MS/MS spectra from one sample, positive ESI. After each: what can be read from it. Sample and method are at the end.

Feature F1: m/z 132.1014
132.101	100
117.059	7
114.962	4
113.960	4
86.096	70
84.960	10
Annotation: Ion C6H14NO2+, likely [M+H]+ of C6H13NO2; structure open. Class: Carboxylic acids and derivatives. Retention 27 s.
Peaks: 132.101 C6H14NO2+ precursor | 86.096 C5H12N+ (loss of CH2O2)
Ranked candidates for C6H13NO2 [M+H]+: Leucine, CC(C)CC(N)C(=O)O 0.49 | Isoleucine, CCC(C)C(N)C(=O)O 0.07 | none of these 0.44

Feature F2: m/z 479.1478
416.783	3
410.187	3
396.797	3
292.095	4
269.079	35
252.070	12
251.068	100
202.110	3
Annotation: The ion is C28H24NaO6+. Class: Coumarins and derivatives. Retention 61 s.

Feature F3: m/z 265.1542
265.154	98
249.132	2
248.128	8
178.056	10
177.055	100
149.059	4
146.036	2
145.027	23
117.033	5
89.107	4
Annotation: Feruloylputrescine, C14H20N2O3, [M+H]+, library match (level 2). SMILES COc1cc(C=CC(=O)NCCCCN)ccc1O. Compound class: Phenylpropanoids and polyketides > Cinnamic acids and derivatives. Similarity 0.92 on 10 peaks. Retention 102 s.
Peaks: 265.154 C14H21N2O3+ precursor | 248.128 C14H18NO3+ (loss of NH3) | 177.055 C10H9O3+ feruloyl acylium | 149.059 C9H9O2+ from *C=Cc1ccc(O)c(OC)c1 | 145.027 C9H5O2+ | 117.033 C8H5O+ | 89.107 C4H13N2+ from *NCCCCN

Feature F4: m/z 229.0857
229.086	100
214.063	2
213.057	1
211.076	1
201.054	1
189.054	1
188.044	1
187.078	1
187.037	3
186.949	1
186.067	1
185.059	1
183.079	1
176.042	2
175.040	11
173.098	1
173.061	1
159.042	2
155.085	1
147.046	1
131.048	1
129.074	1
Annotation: The ion is C14H13O3+. Retention 90 s.
Peaks: 229.086 C14H13O3+ precursor | 211.076 C14H11O2+ (loss of H2O) | 201.054 C12H9O3+ (loss of C2H4) | 189.054 C11H9O3+ (loss of C3H4) | 187.037 C11H7O3+ (loss of C3H6) | 185.059 C12H9O2+ (loss of C2H4O) | 183.079 C13H11O+ (loss of CH2O2) | 175.040 C10H7O3+ (loss of C4H6) | 159.042 C10H7O2+ (loss of C4H6O) | 155.085 C12H11+ (loss of C2H2O3) | 131.048 C9H7O+ (loss of C5H6O2)

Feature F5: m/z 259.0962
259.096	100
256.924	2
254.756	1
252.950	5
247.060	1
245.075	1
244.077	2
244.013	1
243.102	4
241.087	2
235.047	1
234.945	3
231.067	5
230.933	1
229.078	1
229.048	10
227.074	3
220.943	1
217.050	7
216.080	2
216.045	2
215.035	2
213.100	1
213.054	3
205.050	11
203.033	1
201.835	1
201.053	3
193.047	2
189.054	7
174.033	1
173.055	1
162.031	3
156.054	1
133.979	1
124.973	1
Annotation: The ion is C15H15O4+. Retention 62 s.
Peaks: 259.096 C15H15O4+ precursor | 241.087 C15H13O3+ (loss of H2O) | 231.067 C13H11O4+ (loss of C2H4) | 229.048 C13H9O4+ (loss of C2H6) | 217.050 C12H9O4+ (loss of C3H6) | 215.035 C12H7O4+ (loss of C3H8) | 213.054 C13H9O3+ (loss of C2H6O) | 205.050 C11H9O4+ (loss of C4H6) | 203.033 C11H7O4+ (loss of C4H8) | 201.053 C12H9O3+ (loss of C3H6O) | 189.054 C11H9O3+ (loss of C4H6O)

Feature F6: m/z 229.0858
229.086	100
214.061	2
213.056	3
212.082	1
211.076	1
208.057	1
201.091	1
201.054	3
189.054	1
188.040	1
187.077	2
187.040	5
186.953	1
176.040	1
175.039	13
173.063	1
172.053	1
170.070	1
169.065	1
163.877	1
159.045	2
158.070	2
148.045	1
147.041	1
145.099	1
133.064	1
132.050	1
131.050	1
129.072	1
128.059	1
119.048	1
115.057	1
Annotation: The ion is C14H13O3+. Retention 87 s.
Peaks: 229.086 C14H13O3+ precursor | 211.076 C14H11O2+ (loss of H2O) | 201.091 C13H13O2+ (loss of CO) | 201.054 C12H9O3+ (loss of C2H4) | 189.054 C11H9O3+ (loss of C3H4) | 187.077 C12H11O2+ (loss of C2H2O) | 187.040 C11H7O3+ (loss of C3H6) | 175.039 C10H7O3+ (loss of C4H6) | 169.065 C12H9O+ (loss of C2H4O2) | 159.045 C10H7O2+ (loss of C4H6O) | 133.064 C9H9O+ (loss of C5H4O2) | 131.050 C9H7O+ (loss of C5H6O2)

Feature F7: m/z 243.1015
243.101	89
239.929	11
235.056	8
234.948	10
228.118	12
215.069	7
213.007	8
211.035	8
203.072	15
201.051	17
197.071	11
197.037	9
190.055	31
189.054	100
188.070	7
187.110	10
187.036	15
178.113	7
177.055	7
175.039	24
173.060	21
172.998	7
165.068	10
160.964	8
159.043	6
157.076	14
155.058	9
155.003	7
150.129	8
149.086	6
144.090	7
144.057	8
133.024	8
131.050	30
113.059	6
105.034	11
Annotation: The ion is C15H15O3+. Retention 90 s.
Peaks: 243.101 C15H15O3+ precursor | 215.069 C13H11O3+ (loss of C2H4) | 203.072 C12H11O3+ (loss of C3H4) | 189.054 C11H9O3+ (loss of C4H6) | 187.110 C13H15O+ (loss of C2O2) | 177.055 C10H9O3+ (loss of C5H6) | 175.039 C10H7O3+ (loss of C5H8) | 173.060 C11H9O2+ (loss of C4H6O) | 159.043 C10H7O2+ (loss of C5H8O) | 131.050 C9H7O+ | 113.059 C6H9O2+ | 105.034 C7H5O+
Ranked candidates: Auraptenol, C=C(C)C(O)Cc1c(OC)ccc2ccc(=O)oc12 as [M+H-H2O]+ 0.40 | Micromarin F, COc1ccc2ccc(=O)oc2c1CC=C(C)CO as [M+H-H2O]+ 0.06 | Meranzin, COc1ccc2ccc(=O)oc2c1CC(O)C(C)(C)O as [M+H-2H2O]+ 0.03 | none of these 0.51

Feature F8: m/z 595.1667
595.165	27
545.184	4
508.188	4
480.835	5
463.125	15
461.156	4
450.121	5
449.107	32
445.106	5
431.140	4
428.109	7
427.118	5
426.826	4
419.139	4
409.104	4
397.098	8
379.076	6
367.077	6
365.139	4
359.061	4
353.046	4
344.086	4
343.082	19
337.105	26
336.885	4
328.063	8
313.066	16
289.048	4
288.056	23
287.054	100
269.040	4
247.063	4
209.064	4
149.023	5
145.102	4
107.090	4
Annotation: The ion is C27H31O15+. Retention 152 s.
Peaks: 595.165 C27H31O15+ precursor | 463.125 C22H23O11+ | 449.107 C21H21O11+ | 427.118 C26H19O6+ | 397.098 C14H21O13+ | 365.139 C22H21O5+ | 343.082 C18H15O7+ | 337.105 C20H17O5+ | 287.054 C15H11O6+ | 209.064 C7H13O7+ | 149.023 C8H5O3+

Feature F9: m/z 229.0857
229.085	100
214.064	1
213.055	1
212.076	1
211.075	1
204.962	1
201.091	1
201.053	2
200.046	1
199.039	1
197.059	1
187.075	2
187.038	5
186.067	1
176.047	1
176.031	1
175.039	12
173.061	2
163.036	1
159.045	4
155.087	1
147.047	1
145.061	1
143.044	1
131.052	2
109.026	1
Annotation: Ion C14H13O3+, likely [M+H]+ of C14H12O3; structure open. Retention 121 s.
Peaks: 229.085 C14H13O3+ precursor | 213.055 C13H9O3+ (loss of CH4) | 211.075 C14H11O2+ (loss of H2O) | 201.091 C13H13O2+ (loss of CO) | 201.053 C12H9O3+ (loss of C2H4) | 199.039 C12H7O3+ (loss of C2H6) | 197.059 C13H9O2+ (loss of CH4O) | 187.075 C12H11O2+ (loss of C2H2O) | 187.038 C11H7O3+ (loss of C3H6) | 175.039 C10H7O3+ (loss of C4H6) | 173.061 C11H9O2+ (loss of C3H4O) | 159.045 C10H7O2+ (loss of C4H6O)
Ranked candidates for C14H12O3 [M+H]+: Seselin, CC1(C)C=Cc2c(ccc3ccc(=O)oc23)O1 0.19 | Xanthyletin, CC1(C)C=Cc2cc3ccc(=O)oc3cc2O1 0.11 | none of these 0.70

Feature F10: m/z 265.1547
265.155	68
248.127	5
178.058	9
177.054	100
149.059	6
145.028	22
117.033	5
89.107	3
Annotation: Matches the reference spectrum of Feruloylputrescine. Formula C14H20N2O3, ion [M+H]+, structure COc1cc(C=CC(=O)NCCCCN)ccc1O. Belongs to Cinnamic acids and derivatives. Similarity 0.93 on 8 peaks. Retention 99 s.
Peaks: 265.155 C14H21N2O3+ precursor | 248.127 C14H18NO3+ (loss of NH3) | 177.054 C10H9O3+ feruloyl acylium | 149.059 C9H9O2+ from *C=Cc1ccc(O)c(OC)c1 | 145.028 C9H5O2+ | 117.033 C8H5O+ | 89.107 C4H13N2+ from *NCCCCN

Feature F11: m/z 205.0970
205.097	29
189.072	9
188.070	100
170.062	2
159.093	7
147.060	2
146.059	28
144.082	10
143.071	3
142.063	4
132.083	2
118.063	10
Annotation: C11H12N2O2, seen as [M+H]+. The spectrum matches Tryptophan, NC(Cc1c[nH]c2ccccc12)C(=O)O (MSI level 2). The isomer O=C(O)CNCc1c[nH]c2ccccc12 fits about as well. Class: Organoheterocyclic compounds > Indoles and derivatives. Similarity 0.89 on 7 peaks. Retention 86 s.
Peaks: 205.097 C11H13N2O2+ precursor | 188.070 C11H10NO2+ (loss of NH3) | 159.093 C10H11N2+ (loss of CH2O2) | 146.059 C9H8NO+ (loss of C2H5NO) | 144.082 C10H10N+ (loss of CH3NO2)

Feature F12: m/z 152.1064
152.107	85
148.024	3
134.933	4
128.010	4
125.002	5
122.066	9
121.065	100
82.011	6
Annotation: The ion is C9H14NO+. Retention 31 s.
Peaks: 152.107 C9H14NO+ precursor | 121.065 C8H9O+ (loss of CH5N)

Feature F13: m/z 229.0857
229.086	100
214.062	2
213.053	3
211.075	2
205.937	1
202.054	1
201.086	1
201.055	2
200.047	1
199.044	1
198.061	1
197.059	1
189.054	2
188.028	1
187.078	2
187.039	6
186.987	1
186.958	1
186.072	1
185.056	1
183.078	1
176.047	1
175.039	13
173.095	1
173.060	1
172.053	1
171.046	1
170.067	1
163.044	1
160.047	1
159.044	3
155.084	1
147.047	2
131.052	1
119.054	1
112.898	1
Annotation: The ion is C14H13O3+. Retention 153 s.
Peaks: 229.086 C14H13O3+ precursor | 213.053 C13H9O3+ (loss of CH4) | 211.075 C14H11O2+ (loss of H2O) | 201.055 C12H9O3+ (loss of C2H4) | 197.059 C13H9O2+ (loss of CH4O) | 189.054 C11H9O3+ (loss of C3H4) | 187.039 C11H7O3+ (loss of C3H6) | 175.039 C10H7O3+ (loss of C4H6) | 173.095 C12H13O+ (loss of C2O2) | 173.060 C11H9O2+ (loss of C3H4O) | 159.044 C10H7O2+ (loss of C4H6O)

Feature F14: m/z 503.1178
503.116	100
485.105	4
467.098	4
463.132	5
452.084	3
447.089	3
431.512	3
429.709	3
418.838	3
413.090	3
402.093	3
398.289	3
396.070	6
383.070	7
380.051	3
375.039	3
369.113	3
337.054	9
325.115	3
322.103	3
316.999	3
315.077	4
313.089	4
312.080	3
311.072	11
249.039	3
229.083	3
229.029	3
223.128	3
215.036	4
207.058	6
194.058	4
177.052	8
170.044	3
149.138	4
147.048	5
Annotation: Ion C22H24NaO12+, likely [M+Na]+ of C22H24O12; structure open. Another ion of the same compound would help confirm this. Retention 135 s.
Peaks: 503.116 C22H24NaO12+ precursor | 485.105 C22H22NaO11+ (loss of H2O) | 413.090 C21H17O9+ (loss of CH7NaO3) | 383.070 C18H16NaO8+ | 249.039 C12H9O6+ | 229.083 C12H14NaO3+ | 177.052 C8H10NaO3+

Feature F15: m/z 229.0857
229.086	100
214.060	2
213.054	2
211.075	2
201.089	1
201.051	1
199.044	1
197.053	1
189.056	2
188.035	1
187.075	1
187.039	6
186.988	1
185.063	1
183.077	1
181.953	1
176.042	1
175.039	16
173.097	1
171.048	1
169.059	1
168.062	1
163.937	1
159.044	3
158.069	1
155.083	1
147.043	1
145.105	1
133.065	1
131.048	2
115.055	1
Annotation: Ion C14H13O3+, likely [M+H]+ of C14H12O3; structure open. Retention 120 s.
Peaks: 229.086 C14H13O3+ precursor | 213.054 C13H9O3+ (loss of CH4) | 211.075 C14H11O2+ (loss of H2O) | 187.075 C12H11O2+ (loss of C2H2O) | 187.039 C11H7O3+ (loss of C3H6) | 175.039 C10H7O3+ (loss of C4H6) | 173.097 C12H13O+ (loss of C2O2) | 159.044 C10H7O2+ (loss of C4H6O) | 147.043 C9H7O2+ (loss of C5H6O) | 131.048 C9H7O+ (loss of C5H6O2) | 115.055 C9H7+
Ranked candidates for C14H12O3 [M+H]+: Seselin, CC1(C)C=Cc2c(ccc3ccc(=O)oc23)O1 0.19 | Xanthyletin, CC1(C)C=Cc2cc3ccc(=O)oc3cc2O1 0.11 | none of these 0.70

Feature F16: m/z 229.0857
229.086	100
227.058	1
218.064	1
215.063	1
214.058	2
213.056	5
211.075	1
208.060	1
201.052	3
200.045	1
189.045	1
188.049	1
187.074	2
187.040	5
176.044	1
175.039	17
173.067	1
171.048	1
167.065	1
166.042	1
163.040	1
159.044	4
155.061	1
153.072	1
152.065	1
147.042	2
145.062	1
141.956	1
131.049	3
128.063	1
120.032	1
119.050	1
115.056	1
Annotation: Ion C14H13O3+, likely [M+H]+ of C14H12O3; structure open. Retention 124 s.
Peaks: 229.086 C14H13O3+ precursor | 213.056 C13H9O3+ (loss of CH4) | 211.075 C14H11O2+ (loss of H2O) | 187.074 C12H11O2+ (loss of C2H2O) | 187.040 C11H7O3+ (loss of C3H6) | 175.039 C10H7O3+ (loss of C4H6) | 159.044 C10H7O2+ (loss of C4H6O) | 131.049 C9H7O+ (loss of C5H6O2)
Ranked candidates for C14H12O3 [M+H]+: Seselin, CC1(C)C=Cc2c(ccc3ccc(=O)oc23)O1 0.19 | Xanthyletin, CC1(C)C=Cc2cc3ccc(=O)oc3cc2O1 0.11 | none of these 0.70

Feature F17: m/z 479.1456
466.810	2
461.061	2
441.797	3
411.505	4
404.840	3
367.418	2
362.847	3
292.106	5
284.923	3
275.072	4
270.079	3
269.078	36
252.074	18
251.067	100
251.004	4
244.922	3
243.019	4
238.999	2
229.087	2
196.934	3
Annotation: The ion is C28H24NaO6+. Class: Coumarins and derivatives. Retention 60 s.
Peaks: 251.067 C14H12NaO3+

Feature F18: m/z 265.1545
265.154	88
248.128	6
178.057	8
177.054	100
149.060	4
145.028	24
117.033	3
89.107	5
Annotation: [M+H]+, C14H20N2O3, COc1cc(C=CC(=O)NCCCCN)ccc1O, Feruloylputrescine [level 2]. Retention 100 s.
Peaks: 265.154 C14H21N2O3+ precursor | 248.128 C14H18NO3+ (loss of NH3) | 177.054 C10H9O3+ feruloyl acylium | 149.060 C9H9O2+ from *C=Cc1ccc(O)c(OC)c1 | 145.028 C9H5O2+ | 117.033 C8H5O+ | 89.107 C4H13N2+ from *NCCCCN

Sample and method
Sample origin: Citrus sinensis
Instrument: maXis 4G
Preparation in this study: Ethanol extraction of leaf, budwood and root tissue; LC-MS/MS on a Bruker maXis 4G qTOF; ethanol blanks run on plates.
This injection: genotype: rootstock Sour Orange; health: Survivor; strain: Parson Brown scion; extract: ethanol; material: Budwood; disease rating: 1.5; setting: orchard grove
Title: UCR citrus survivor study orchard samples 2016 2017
